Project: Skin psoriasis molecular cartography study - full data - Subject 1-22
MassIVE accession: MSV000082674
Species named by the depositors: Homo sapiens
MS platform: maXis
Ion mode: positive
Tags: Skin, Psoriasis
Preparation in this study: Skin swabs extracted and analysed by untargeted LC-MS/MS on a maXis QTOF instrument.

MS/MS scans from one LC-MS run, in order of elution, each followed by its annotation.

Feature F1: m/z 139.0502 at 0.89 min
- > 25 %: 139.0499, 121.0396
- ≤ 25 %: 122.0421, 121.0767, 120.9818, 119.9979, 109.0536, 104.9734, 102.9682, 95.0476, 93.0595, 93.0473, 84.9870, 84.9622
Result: C6H7N2O2+; most likely C6H6N2O2 as [M+H]+. No structure assigned. (p = 0.95).
Possible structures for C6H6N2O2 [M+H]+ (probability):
- Urocanic acid, O=C(O)C=Cc1cnc[nH]1 0.43
- 2-aminonicotinic acid, Nc1ncccc1C(=O)O 0.09
- 4-aminonicotinic acid, Nc1ccncc1C(=O)O 0.04
- other 0.44
Peaks:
- 139.0499 C6H7N2O2+ precursor
- 121.0396 C6H5N2O+

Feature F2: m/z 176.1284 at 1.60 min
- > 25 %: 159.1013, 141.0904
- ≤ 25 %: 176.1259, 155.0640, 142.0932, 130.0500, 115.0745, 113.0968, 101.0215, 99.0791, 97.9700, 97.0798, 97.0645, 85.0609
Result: The ion is C8H18NO3+. (p = 1.00).
Peaks:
- 176.1259 C8H18NO3+ precursor
- 159.1013 C8H15O3+
- 141.0904 C8H13O2+
- 115.0745 C6H11O2+
- 113.0968 C7H13O+
- 97.0645 C6H9O+

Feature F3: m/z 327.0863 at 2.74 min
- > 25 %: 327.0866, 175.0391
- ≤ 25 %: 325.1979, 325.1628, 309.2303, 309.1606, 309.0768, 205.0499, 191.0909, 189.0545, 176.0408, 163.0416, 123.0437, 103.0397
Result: The ion is C18H15O6+. (p = 0.97).
Peaks:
- 327.0866 C18H15O6+ precursor
- 309.0768 C18H13O5+
- 205.0499 C11H9O4+
- 189.0545 C11H9O3+
- 175.0391 C10H7O3+
- 123.0437 C7H7O2+
- 103.0397 C4H7O3+

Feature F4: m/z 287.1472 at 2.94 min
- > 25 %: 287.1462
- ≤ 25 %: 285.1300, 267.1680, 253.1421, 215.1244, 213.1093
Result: C12H24NaO6+; most likely C12H24O6 as [M+Na]+. No structure assigned. Class: Carboxylic acids and derivatives. (p = 0.98).
Possible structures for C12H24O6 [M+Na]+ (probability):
- 3-[2-[2-(2-propoxyethoxy)ethoxy]ethoxy]propanoic acid, CCCOCCOCCOCCOCCC(=O)O 0.26
- CC(O)COC(C)COC(C)COC(C)C(=O)O (in silico) 0.05
- other 0.69
Peaks:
- 287.1462 C12H24NaO6+ precursor
- 215.1244 C9H20NaO4+
- 213.1093 C9H18NaO4+

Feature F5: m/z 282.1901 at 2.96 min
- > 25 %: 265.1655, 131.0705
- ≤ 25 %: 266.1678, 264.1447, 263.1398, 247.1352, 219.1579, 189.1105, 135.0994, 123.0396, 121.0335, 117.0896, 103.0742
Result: C12H28NO6+; most likely C12H24O6 as [M+NH4]+. No structure assigned. Class: Carboxylic acids and derivatives. This ion alone may not settle the call. (p = 0.92).
Peaks:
- 265.1655 C12H25O6+
- 219.1579 C11H23O4+
- 189.1105 C9H17O4+
- 131.0705 C6H11O3+
- 103.0742 C5H11O2+

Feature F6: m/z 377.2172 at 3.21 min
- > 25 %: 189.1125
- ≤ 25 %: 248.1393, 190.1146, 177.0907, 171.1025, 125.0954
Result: The ion is C18H33O8+. Class: Fatty Acyls. (p = 1.00).
Peaks:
- 248.1393 C15H20O3+•
- 189.1125 C9H17O4+
- 177.0907 C11H13O2+
- 171.1025 C9H15O3+
- 125.0954 C8H13O+

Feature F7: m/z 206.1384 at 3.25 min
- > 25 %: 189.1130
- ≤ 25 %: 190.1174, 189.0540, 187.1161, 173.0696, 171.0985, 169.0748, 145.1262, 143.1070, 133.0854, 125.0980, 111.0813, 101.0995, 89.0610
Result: The ion is C9H20NO4+. (p = 0.97).
Peaks:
- 189.1130 C9H17O4+
- 143.1070 C8H15O2+
- 133.0854 C6H13O3+
- 111.0813 C7H11O+

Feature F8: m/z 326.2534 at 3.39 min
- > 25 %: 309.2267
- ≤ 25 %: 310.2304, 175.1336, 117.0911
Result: C15H36NO6+; most likely C15H32O6 as [M+NH4]+. No structure assigned. Class: Organooxygen compounds. (p = 0.99).
Possible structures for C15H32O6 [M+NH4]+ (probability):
- OCCCOCCCOCCCOCCCOCCCO 0.35
- PPG (5), CC(O)COC(C)COC(C)COC(C)COC(C)CO 0.14
- CC(O)COCC(C)OC(C)COCC(C)OC(C)CO 0.05
- other 0.46
Peaks:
- 309.2267 C15H33O6+
- 175.1336 C9H19O3+
- 117.0911 C6H13O2+

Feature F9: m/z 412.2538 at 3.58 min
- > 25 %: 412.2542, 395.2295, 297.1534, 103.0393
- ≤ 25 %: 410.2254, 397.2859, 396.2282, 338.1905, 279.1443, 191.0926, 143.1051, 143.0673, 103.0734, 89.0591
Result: C18H38NO9+; most likely C18H34O9 as [M+NH4]+. No structure assigned. (p = 0.91).
Peaks:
- 412.2542 C18H38NO9+ precursor
- 395.2295 C18H35O9+
- 297.1534 C12H25O8+
- 279.1443 C12H23O7+
- 191.0926 C8H15O5+
- 103.0393 C4H7O3+
- 89.0591 C4H9O2+

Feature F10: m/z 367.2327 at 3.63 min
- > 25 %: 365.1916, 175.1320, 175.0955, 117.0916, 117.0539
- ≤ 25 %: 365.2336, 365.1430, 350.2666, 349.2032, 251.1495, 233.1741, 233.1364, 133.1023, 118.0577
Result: C17H35O8+; most likely C17H34O8 as [M+H]+. No structure assigned. (p = 0.96).
Possible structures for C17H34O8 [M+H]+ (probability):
- CC(CO)OCC(C)OCC(C)OCC(C)OCC(C)OCC(=O)O (in silico) 0.09
- CC(O)COC(C)COC(C)COC(C)COC(C)COCC(=O)O (in silico) 0.07
- other 0.84
Peaks:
- 251.1495 C11H23O6+
- 233.1741 C12H25O4+
- 233.1364 C11H21O5+
- 175.1320 C9H19O3+
- 175.0955 C8H15O4+
- 133.1023 C10H13+
- 117.0916 C6H13O2+
- 117.0539 C5H9O3+

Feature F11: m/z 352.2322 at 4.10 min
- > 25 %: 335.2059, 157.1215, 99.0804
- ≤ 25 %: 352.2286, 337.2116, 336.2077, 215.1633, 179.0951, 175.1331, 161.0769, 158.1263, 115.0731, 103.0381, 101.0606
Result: C16H34NO7+; most likely C16H30O7 as [M+NH4]+. No structure assigned. (p = 0.96).
Peaks:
- 352.2286 C16H34NO7+ precursor
- 335.2059 C16H31O7+
- 215.1633 C12H23O3+
- 175.1331 C9H19O3+
- 157.1215 C9H17O2+
- 103.0381 C4H7O3+
- 101.0606 C5H9O2+
- 99.0804 C6H11O+

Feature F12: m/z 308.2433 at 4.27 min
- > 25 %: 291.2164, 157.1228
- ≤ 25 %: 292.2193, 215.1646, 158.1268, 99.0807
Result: C15H34NO5+; most likely C15H30O5 as [M+NH4]+. No structure assigned. (p = 0.92).
Possible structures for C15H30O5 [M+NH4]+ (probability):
- C=CCOCC(C)OCC(C)OCC(C)OCC(C)O 0.14
- other 0.86
Peaks:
- 291.2164 C15H31O5+
- 215.1646 C12H23O3+
- 157.1228 C9H17O2+
- 99.0807 C6H11O+

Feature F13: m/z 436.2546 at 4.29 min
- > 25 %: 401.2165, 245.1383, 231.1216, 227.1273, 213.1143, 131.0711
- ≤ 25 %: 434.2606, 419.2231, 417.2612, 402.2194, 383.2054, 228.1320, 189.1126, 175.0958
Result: The ion is C20H38NO9+. Class: Glycerolipids. (p = 0.99).
Peaks:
- 401.2165 C20H33O8+
- 383.2054 C20H31O7+
- 245.1383 C12H21O5+
- 231.1216 C11H19O5+
- 227.1273 C12H19O4+
- 213.1143 C14H15NO+•
- 189.1126 C9H17O4+
- 175.0958 C8H15O4+
- 131.0711 C6H11O3+

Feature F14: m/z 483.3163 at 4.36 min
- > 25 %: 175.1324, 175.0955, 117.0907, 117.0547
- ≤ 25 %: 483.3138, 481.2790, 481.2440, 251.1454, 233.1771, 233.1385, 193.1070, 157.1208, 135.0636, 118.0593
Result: C23H47O10+; most likely C23H46O10 as [M+H]+. No structure assigned. (p = 0.96).
Possible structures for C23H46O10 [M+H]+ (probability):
- CC(O)COC(C)COC(C)COC(C)COC(C)COC(C)COC(C)COCC(=O)O (in silico) 0.06
- CC(CO)OCC(C)OCC(C)OCC(C)OCC(C)OCC(C)OCC(C)OCC(=O)O (in silico) 0.04
- other 0.90
Peaks:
- 483.3138 C23H47O10+ precursor
- 233.1385 C11H21O5+
- 193.1070 C8H17O5+
- 175.1324 C9H19O3+
- 175.0955 C8H15O4+
- 117.0907 C6H13O2+
- 117.0547 C5H9O3+

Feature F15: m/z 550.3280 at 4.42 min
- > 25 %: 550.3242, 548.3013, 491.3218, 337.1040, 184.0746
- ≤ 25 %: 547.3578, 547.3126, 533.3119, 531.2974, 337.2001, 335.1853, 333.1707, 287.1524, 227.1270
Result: Not annotated.

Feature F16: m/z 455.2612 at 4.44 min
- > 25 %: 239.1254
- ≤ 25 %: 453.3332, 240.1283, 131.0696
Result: The ion is C22H40NaO8+. (p = 0.98).
Peaks:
- 239.1254 C11H20NaO4+
- 131.0696 C6H11O3+

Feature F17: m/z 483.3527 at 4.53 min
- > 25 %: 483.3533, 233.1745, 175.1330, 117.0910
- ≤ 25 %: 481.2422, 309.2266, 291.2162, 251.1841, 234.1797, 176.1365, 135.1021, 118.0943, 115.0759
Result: PPG (8), CC(O)COC(C)COC(C)COC(C)COC(C)COC(C)COC(C)COC(C)CO or a close isomer (C24H50O9, [M+H]+). Class: Organooxygen compounds. (p = 0.91).
Possible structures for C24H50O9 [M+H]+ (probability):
- PPG (8), CC(O)COC(C)COC(C)COC(C)COC(C)COC(C)COC(C)COC(C)CO 0.47
- CC(O)COC(C)COC(C)COC(C)COCC(C)OCC(C)OCC(C)OCC(C)O 0.06
- OCCCOCCCOCCCOCCCOCCCOCCCOCCCOCCCO 0.06
- other 0.41
Peaks:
- 483.3533 C24H51O9+ precursor
- 309.2266 C15H33O6+
- 291.2162 C15H31O5+
- 251.1841 C12H27O5+
- 233.1745 C12H25O4+
- 175.1330 C9H19O3+
- 135.1021 C6H15O3+
- 117.0910 C6H13O2+
- 115.0759 C6H11O2+

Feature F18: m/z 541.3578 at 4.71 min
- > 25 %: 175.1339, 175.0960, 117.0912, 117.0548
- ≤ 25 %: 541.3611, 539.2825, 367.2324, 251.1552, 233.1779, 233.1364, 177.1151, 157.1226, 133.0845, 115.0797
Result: C26H53O11+; most likely C26H52O11 as [M+H]+. No structure assigned. (p = 0.96).
Possible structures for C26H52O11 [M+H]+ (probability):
- CC(O)COC(C)COC(C)COC(C)COC(C)COC(C)COC(C)COC(C)COCC(=O)O (in silico) 0.13
- other 0.87
Peaks:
- 541.3611 C26H53O11+ precursor
- 367.2324 C17H35O8+
- 233.1364 C11H21O5+
- 175.1339 C9H19O3+
- 175.0960 C8H15O4+
- 157.1226 C9H17O2+
- 133.0845 C6H13O3+
- 117.0912 C6H13O2+
- 117.0548 C5H9O3+

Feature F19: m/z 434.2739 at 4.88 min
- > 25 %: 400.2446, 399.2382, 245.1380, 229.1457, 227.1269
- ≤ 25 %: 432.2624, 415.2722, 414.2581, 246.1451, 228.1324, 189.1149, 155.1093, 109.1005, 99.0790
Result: The ion is C21H40NO8+. (p = 0.94).
Peaks:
- 400.2446 C21H36O7+•
- 399.2382 C21H35O7+
- 245.1380 C12H21O5+
- 229.1457 C15H19NO+•
- 227.1269 C12H19O4+
- 189.1149 C12H15NO+•
- 109.1005 C8H13+

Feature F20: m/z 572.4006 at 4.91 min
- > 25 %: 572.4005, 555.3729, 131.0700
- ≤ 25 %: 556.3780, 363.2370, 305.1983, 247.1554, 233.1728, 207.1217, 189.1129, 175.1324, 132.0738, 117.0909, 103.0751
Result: C27H58NO11+; most likely C27H54O11 as [M+NH4]+. No structure assigned. (p = 0.96).
Peaks:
- 572.4005 C27H58NO11+ precursor
- 555.3729 C27H55O11+
- 247.1554 C12H23O5+
- 233.1728 C12H25O4+
- 207.1217 C9H19O5+
- 189.1129 C9H17O4+
- 175.1324 C9H19O3+
- 131.0700 C6H11O3+
- 117.0909 C6H13O2+
- 103.0751 C5H11O2+
